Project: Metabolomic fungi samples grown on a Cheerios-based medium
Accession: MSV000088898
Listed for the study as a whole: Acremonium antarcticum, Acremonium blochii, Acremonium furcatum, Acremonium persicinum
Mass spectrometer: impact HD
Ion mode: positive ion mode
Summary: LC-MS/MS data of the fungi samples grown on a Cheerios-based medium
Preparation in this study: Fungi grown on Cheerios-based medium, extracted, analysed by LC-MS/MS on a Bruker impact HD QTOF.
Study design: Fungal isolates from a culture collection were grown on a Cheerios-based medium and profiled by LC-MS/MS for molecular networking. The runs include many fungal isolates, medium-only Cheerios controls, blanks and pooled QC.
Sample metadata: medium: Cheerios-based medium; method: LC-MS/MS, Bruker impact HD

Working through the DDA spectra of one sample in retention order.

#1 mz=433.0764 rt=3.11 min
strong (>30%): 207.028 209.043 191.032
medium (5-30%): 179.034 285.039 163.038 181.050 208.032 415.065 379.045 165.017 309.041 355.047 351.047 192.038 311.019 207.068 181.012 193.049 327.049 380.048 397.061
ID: Ion formula C20H17O11+; adduct and structure open. (p = 0.92).
Peak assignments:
  163.038 C9H7O3+
  165.017 C8H5O4+
  179.034 C9H7O4+
  181.012 C8H5O5+
  181.050 C9H9O4+
  191.032 C10H7O4+
  193.049 C10H9O4+
  207.028 C10H7O5+
  209.043 C10H9O5+
  285.039 C15H9O6+
  327.049 C17H11O7+
  379.045 C20H11O8+
  415.065 C20H15O10+

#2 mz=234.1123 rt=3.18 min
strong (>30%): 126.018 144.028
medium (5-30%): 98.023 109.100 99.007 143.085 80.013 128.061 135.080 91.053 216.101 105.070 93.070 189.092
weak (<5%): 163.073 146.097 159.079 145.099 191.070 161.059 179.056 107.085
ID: Likely formula C13H15NO3 ([M+H]+, ion C13H16NO3+). (p = 0.96).
Structure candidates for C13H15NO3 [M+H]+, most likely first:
  0.15 CC=CC=C(C)C=CC(O)=C1C(=O)CNC1=O (in silico)
  0.09 CC=CC1OC(=C2C(=O)CN=C2O)C=CC1C
  0.76 something else
Peak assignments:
  80.013 C4H2NO+
  91.053 C7H7+
  93.070 C7H9+
  98.023 C4H4NO2+
  99.007 C4H3O3+
  105.070 C8H9+
  109.100 C8H13+
  126.018 C5H4NO3+
  135.080 C9H11O+
  143.085 C11H11+
  159.079 C11H11O+
  191.070 C11H11O3+
  216.101 C13H14NO2+

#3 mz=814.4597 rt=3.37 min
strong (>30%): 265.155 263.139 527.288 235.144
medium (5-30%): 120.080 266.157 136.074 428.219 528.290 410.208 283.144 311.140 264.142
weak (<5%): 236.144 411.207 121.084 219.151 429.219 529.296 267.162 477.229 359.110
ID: Unknown.

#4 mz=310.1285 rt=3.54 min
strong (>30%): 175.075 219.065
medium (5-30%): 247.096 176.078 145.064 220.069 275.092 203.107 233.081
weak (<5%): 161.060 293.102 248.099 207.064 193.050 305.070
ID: Likely formula C15H16O6 ([M+NH4]+, ion C15H20NO6+). (p = 0.98).
Structure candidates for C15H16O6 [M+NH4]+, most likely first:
  0.15 COc1c(C)c(OCC=C(C)C(=O)O)cc2c1COC2=O
  0.10 COc1c(C)c2c(c(O)c1CC=C(C)C(=O)O)C(=O)OC2
  0.05 COc1c(C)c2c(c3c1CC(C(C)C(=O)O)O3)C(=O)OC2 (in silico)
  0.70 something else
Peak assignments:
  145.064 C10H9O+
  161.060 C10H9O2+
  175.075 C11H11O2+
  203.107 C13H15O2+
  219.065 C12H11O4+
  233.081 C13H13O4+
  247.096 C14H15O4+
  293.102 C15H17O6+

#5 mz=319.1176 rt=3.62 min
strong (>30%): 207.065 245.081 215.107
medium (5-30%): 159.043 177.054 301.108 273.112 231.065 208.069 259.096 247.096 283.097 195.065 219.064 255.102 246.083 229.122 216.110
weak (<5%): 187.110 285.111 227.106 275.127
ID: Ion formula C17H19O6+; adduct and structure open. (p = 1.00).
Peak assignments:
  159.043 C10H7O2+
  177.054 C10H9O3+
  195.065 C10H11O4+
  207.065 C11H11O4+
  215.107 C14H15O2+
  219.064 C12H11O4+
  229.122 C15H17O2+
  231.065 C13H11O4+
  245.081 C14H13O4+
  247.096 C14H15O4+
  255.102 C16H15O3+
  259.096 C15H15O4+

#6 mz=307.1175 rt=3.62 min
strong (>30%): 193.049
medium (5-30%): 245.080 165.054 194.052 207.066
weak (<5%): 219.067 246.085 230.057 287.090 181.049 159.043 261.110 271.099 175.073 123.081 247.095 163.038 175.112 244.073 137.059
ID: Likely formula C16H18O6 ([M+H]+, ion C16H19O6+). (p = 0.96).
Structure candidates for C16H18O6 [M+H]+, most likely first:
  0.25 6-O-Desmethyl-mycophenolic acid, CC(=CCc1c(O)c(C)c2c(c1O)C(=O)OC2)CCC(=O)O
  0.17 Strobilol P, COc1c(CC=C(C)COC(C)=O)c(O)cc2c1COC2=O
  0.11 COc1cc2c(c(O)c1CC=C(C)CCC(=O)O)C(=O)OC2
  0.06 COc1c(C)c2c(c(O)c1CCCC=CC(=O)O)C(=O)OC2
  0.04 COc1c(C)c2c(c3c1CCC(C)(CC(=O)O)O3)C(=O)OC2
  0.37 something else
Peak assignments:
  165.054 C9H9O3+
  193.049 C10H9O4+
  207.066 C11H11O4+
  245.080 C14H13O4+

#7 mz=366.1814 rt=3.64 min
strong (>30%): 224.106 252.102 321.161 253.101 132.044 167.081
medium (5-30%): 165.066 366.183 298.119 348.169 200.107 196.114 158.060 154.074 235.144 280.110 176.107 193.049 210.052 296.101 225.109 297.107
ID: Ion formula C21H24N3O3+; adduct and structure open. (p = 0.99).
Peak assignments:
  132.044 C8H6NO+
  154.074 C7H10N2O2+•
  158.060 C10H8NO+
  165.066 C8H9N2O2+
  167.081 C8H11N2O2+
  176.107 C11H14NO+
  200.107 C13H14NO+
  224.106 C15H14NO+
  235.144 C13H19N2O2+
  252.102 C16H14NO2+
  253.101 C20H13+
  296.101 C16H14N3O3+
  298.119 C16H16N3O3+
  348.169 C21H22N3O2+
  366.183 C21H24N3O3+ precursor

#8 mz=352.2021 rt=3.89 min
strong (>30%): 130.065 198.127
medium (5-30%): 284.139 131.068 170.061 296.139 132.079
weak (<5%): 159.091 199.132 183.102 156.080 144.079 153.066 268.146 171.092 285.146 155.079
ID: Level 2: Deoxybrevianamide E | C21H25N3O2 | [M+H]+ | C=CC(C)(C)c1[nH]c2ccccc2c1CC1NC(=O)C2CCCN2C1=O.
Peak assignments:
  130.065 C9H8N+ indolylmethyl (quinolinium)
  153.066 C7H9N2O2+ from *C1NC(=O)C2CCCN2C1=O
  156.080 C11H10N+
  159.091 C10H11N2+ tryptophan immonium
  170.061 C11H8NO+
  171.092 C11H11N2+
  198.127 C14H16N+ from *Cc1c(C(C)(C)C=C)[nH]c2ccccc12
  284.139 C16H18N3O2+ from *c1[nH]c2ccccc2c1CC1NC(=O)C2CCCN2C1=O
  296.139 C17H18N3O2+

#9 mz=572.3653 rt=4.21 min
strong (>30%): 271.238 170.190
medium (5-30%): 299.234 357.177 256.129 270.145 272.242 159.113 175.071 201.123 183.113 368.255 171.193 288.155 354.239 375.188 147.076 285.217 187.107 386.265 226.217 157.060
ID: Likely formula C27H49N5O8 ([M+H]+, ion C27H50N5O8+). (p = 0.97).
Peak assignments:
  147.076 C5H11N2O3+
  157.060 C6H9N2O3+
  159.113 C7H15N2O2+
  170.190 C11H24N+
  175.071 C6H11N2O4+
  183.113 C9H15N2O2+
  187.107 C8H15N2O3+
  201.123 C9H17N2O3+
  256.129 C11H18N3O4+
  271.238 C15H31N2O2+
  285.217 C15H29N2O3+
  288.155 C12H22N3O5+
  299.234 C19H29N3+•
  354.239 C18H32N3O4+
  357.177 C17H27NO7+•
  368.255 C21H36O5+•
  375.188 C17H29NO8+•
  386.265 C19H36N3O5+

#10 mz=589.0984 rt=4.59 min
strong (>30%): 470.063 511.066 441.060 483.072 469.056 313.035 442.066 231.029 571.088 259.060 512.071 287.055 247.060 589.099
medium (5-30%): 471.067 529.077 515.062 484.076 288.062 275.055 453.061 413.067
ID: Ion formula C30H21O13+; adduct and structure open. (p = 0.99).
Peak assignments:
  231.029 C12H7O5+
  247.060 C13H11O5+
  287.055 C15H11O6+
  288.062 C15H12O6+•
  441.060 C25H13O8+
  442.066 C25H14O8+•
  470.063 C26H14O9+•
  511.066 C28H15O10+
  529.077 C28H17O11+
  589.099 C30H21O13+ precursor

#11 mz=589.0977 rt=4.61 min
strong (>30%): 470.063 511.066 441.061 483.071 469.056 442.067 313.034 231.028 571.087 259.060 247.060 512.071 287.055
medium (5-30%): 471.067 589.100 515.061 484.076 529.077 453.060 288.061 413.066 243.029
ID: Ion formula C30H21O13+; adduct and structure open. Likely class: Naphthopyrans. (p = 0.99).
Peak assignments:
  231.028 C12H7O5+
  243.029 C13H7O5+
  247.060 C13H11O5+
  259.060 C14H11O5+
  287.055 C15H11O6+
  288.061 C15H12O6+•
  313.034 C16H9O7+
  413.066 C24H13O7+
  441.061 C25H13O8+
  442.067 C25H14O8+•
  470.063 C26H14O9+•
  483.071 C27H15O9+
  515.061 C27H15O11+
  529.077 C28H17O11+
  571.087 C30H19O12+
  589.100 C30H21O13+ precursor

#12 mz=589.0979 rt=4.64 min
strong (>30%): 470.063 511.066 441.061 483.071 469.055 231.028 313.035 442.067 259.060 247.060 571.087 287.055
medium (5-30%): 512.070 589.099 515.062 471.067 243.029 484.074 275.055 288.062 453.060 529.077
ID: Ion formula C30H21O13+; adduct and structure open. Likely class: Naphthopyrans. (p = 0.99).
Peak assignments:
  231.028 C12H7O5+
  247.060 C13H11O5+
  259.060 C14H11O5+
  275.055 C14H11O6+
  287.055 C15H11O6+
  288.062 C15H12O6+•
  442.067 C25H14O8+•
  470.063 C26H14O9+•
  511.066 C28H15O10+
  529.077 C28H17O11+
  571.087 C30H19O12+
  589.099 C30H21O13+ precursor

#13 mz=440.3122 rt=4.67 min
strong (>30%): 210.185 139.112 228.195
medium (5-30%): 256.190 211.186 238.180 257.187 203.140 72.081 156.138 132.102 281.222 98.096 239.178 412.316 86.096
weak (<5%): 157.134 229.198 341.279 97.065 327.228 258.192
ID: Likely formula C23H41N3O5 ([M+H]+, ion C23H42N3O5+). (p = 0.99).
Structure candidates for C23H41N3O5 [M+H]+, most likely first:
  0.19 Beauveriolide VI, CCCCC(C)C1CC(=O)NC(C(C)C)C(=O)NC(C)C(=O)NC(CC(C)C)C(=O)O1
  0.13 Beauveriolide V, CCCCC(C)C1CC(=O)NC(C(C)C)C(=O)NC(C)C(=O)NC(C(C)CC)C(=O)O1
  0.68 something else
Peak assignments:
  72.081 C4H10N+
  86.096 C5H12N+
  98.096 C6H12N+
  132.102 C6H14NO2+
  139.112 C9H15O+
  156.138 C9H18NO+
  157.134 C8H17N2O+
  210.185 C13H24NO+
  228.195 C13H26NO2+
  238.180 C14H24NO2+
  256.190 C14H26NO3+
  281.222 C16H29N2O2+
  412.316 C22H42N3O4+

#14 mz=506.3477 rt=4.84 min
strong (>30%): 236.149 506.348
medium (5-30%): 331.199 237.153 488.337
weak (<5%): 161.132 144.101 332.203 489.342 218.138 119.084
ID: Fragments are those of a lyso-DGTS or lyso-DGTA betaine lipid. Mass fits LDGTS 19:5, C29H47NO6, as [M+H]+. Double-bond position and branching are not determined.
Peak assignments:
  144.101 C7H14NO2+
  161.132 C12H17+
  236.149 C10H22NO5+
  488.337 C29H46NO5+
  506.348 C29H48NO6+ precursor

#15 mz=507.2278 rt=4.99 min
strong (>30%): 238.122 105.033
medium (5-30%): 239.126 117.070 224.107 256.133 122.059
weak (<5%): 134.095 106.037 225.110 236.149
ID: Neutral formula C32H30N2O4 ([M+H]+); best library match Asperphenamate, SMILES O=C(NC(COC(=O)C(Cc1ccccc1)NC(=O)c1ccccc1)Cc1ccccc1)c1ccccc1.
Peak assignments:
  105.033 C7H5O+ benzoyl
  117.070 C9H9+
  122.059 C7H8NO+ from *NC(=O)c1ccccc1
  134.095 C9H12N+
  224.107 C15H14NO+ from *C(Cc1ccccc1)NC(=O)c1ccccc1
  238.122 C16H16NO+ from *CC(Cc1ccccc1)NC(=O)c1ccccc1
  256.133 C16H18NO2+

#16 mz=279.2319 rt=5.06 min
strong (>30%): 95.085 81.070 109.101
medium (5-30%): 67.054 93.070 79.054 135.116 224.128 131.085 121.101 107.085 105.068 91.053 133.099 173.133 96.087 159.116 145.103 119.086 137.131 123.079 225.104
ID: Ion formula C18H31O2+; adduct and structure open. (p = 1.00).
Peak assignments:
  67.054 C5H7+
  79.054 C6H7+
  81.070 C6H9+
  91.053 C7H7+
  93.070 C7H9+
  95.085 C7H11+
  107.085 C8H11+
  109.101 C8H13+
  119.086 C9H11+
  121.101 C9H13+
  123.079 C8H11O+
  131.085 C10H11+
  135.116 C10H15+

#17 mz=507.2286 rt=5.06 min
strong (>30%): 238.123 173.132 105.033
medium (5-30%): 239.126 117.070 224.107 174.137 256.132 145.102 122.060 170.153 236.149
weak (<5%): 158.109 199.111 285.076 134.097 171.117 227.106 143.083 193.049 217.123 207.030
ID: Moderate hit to Asperphenamate, c1cccc(C(=O)NC(COC(=O)C(Cc2ccccc2)NC(=O)c2ccccc2)Cc2ccccc2)c1; C32H30N2O4 as [M+H]+. The formula is firmer than the structure.
Peak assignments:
  105.033 C7H5O+
  117.070 C9H9+
  122.060 C7H8NO+
  134.097 C9H12N+
  224.107 C15H14NO+
  238.123 C16H16NO+
  256.132 C16H18NO2+

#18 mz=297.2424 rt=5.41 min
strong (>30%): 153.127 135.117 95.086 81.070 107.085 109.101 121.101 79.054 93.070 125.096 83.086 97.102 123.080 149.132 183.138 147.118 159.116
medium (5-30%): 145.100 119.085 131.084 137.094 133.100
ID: Ion formula C18H33O3+; adduct and structure open. (p = 1.00).
Peak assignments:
  79.054 C6H7+
  81.070 C6H9+
  93.070 C7H9+
  95.086 C7H11+
  97.102 C7H13+
  107.085 C8H11+
  109.101 C8H13+
  119.085 C9H11+
  121.101 C9H13+
  123.080 C8H11O+
  125.096 C8H13O+
  131.084 C10H11+
  133.100 C10H13+
  135.117 C10H15+
  145.100 C11H13+
  149.132 C11H17+
  153.127 C10H17O+
  159.116 C12H15+
  183.138 C11H19O2+

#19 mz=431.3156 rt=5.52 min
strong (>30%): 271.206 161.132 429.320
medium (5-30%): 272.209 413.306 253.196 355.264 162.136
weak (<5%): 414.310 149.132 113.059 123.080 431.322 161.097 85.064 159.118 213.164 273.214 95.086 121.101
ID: Likely formula C27H42O4 ([M+H]+, ion C27H43O4+). (p = 0.95).
Structure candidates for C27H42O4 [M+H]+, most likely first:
  0.07 CC1C2C(CC3C4CCC5CC(O)CCC5(C)C4C=CC32C)OC12CCC(C)(O)CO2
  0.06 1beta-Hydroxycrabbogenin, C=C1CCC2(OC1)OC1CC3C4CCC5CC(O)CC(O)C5(C)C4CCC3(C)C1C2C
  0.87 something else
Peak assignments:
  113.059 C6H9O2+
  149.132 C11H17+
  161.132 C12H17+
  271.206 C19H27O+

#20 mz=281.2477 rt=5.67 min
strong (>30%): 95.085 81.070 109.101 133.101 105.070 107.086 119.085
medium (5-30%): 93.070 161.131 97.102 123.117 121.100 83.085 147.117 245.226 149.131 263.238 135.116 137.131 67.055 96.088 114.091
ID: Ion formula C18H33O2+; adduct and structure open. (p = 1.00).
Peak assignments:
  81.070 C6H9+
  83.085 C6H11+
  93.070 C7H9+
  95.085 C7H11+
  97.102 C7H13+
  105.070 C8H9+
  109.101 C8H13+
  119.085 C9H11+
  121.100 C9H13+
  123.117 C9H15+
  133.101 C10H13+
  135.116 C10H15+
  137.131 C10H17+
  147.117 C11H15+
  149.131 C11H17+
  245.226 C18H29+

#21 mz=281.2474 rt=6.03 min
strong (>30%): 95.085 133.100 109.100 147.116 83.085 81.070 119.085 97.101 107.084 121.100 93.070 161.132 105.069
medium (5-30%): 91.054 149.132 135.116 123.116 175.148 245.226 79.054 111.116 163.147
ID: Ion formula C18H33O2+; adduct and structure open. (p = 1.00).
Peak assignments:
  79.054 C6H7+
  81.070 C6H9+
  83.085 C6H11+
  91.054 C7H7+
  93.070 C7H9+
  95.085 C7H11+
  97.101 C7H13+
  105.069 C8H9+
  107.084 C8H11+
  109.100 C8H13+
  111.116 C8H15+
  119.085 C9H11+
  121.100 C9H13+
  123.116 C9H15+
  133.100 C10H13+
  135.116 C10H15+
  147.116 C11H15+
  149.132 C11H17+
  163.147 C12H19+
  245.226 C18H29+

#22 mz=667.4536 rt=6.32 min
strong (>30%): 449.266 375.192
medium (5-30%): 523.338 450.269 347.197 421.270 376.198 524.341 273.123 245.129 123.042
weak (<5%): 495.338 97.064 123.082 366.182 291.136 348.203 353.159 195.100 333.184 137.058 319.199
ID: No confident match or formula.

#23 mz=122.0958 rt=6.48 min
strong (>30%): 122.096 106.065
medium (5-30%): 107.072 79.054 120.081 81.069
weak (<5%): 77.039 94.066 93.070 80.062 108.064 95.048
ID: Level 3: related to the [M+H]+ ion of 3,5-Dimethylpyridine, Cc1cncc(C)c1, with +CH2 (+14.0157 Da). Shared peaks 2, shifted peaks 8. Likely C8H11N, observed as [M+H]+. Reads as one more CH2 (methylated form or homolog). The link is tentative.
Peak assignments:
  77.039 C6H5+
  79.054 C6H7+
  81.069 C6H9+
  93.070 C7H9+
  106.065 C7H8N+
  107.072 C7H9N+•
  122.096 C8H12N+ precursor

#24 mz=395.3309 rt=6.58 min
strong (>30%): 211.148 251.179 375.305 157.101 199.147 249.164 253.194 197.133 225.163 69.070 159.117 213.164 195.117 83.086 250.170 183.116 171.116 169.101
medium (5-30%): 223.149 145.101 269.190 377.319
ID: Ion formula C28H43O+; adduct and structure open. (p = 1.00).
Structure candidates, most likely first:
  0.16 Cerevisterol, CC(C)C(C)C=CC(C)C1CCC2C3=CC(O)C4(O)CC(O)CCC4(C)C3CCC21C as [M+H-2H2O]+
  0.14 ergosta-5,7,22,24(28)-tetraen-3beta-ol, C=C(C=CC(C)C1CCC2C3=CC=C4CC(O)CCC4(C)C3CCC21C)C(C)C as [M+H]+
  0.06 2beta,3beta,12alpha-trihydroxyergosta-7,22-diene, CC(C)C(C)C=CC(C)C1CCC2C3=CCC4CC(O)C(O)CC4(C)C3CC(O)C21C as [M+H-2H2O]+
  0.64 something else
Peak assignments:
  69.070 C5H9+
  145.101 C11H13+
  157.101 C12H13+
  159.117 C12H15+
  169.101 C13H13+
  171.116 C13H15+
  183.116 C14H15+
  195.117 C15H15+
  199.147 C15H19+
  211.148 C16H19+
  213.164 C16H21+
  225.163 C17H21+
  251.179 C19H23+
  253.194 C19H25+
  269.190 C19H25O+
  377.319 C28H41+

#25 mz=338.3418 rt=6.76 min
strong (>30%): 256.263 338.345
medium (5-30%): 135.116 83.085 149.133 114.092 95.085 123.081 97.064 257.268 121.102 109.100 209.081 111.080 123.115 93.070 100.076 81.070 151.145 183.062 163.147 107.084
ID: Likely formula C22H43NO ([M+H]+, ion C22H44NO+). (p = 0.92).
Peak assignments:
  81.070 C6H9+
  83.085 C6H11+
  93.070 C7H9+
  95.085 C7H11+
  97.064 C6H9O+
  100.076 C5H10NO+
  109.100 C8H13+
  111.080 C7H11O+
  114.092 C6H12NO+
  121.102 C9H13+
  123.081 C8H11O+
  135.116 C10H15+
  163.147 C12H19+
  256.263 C16H34NO+
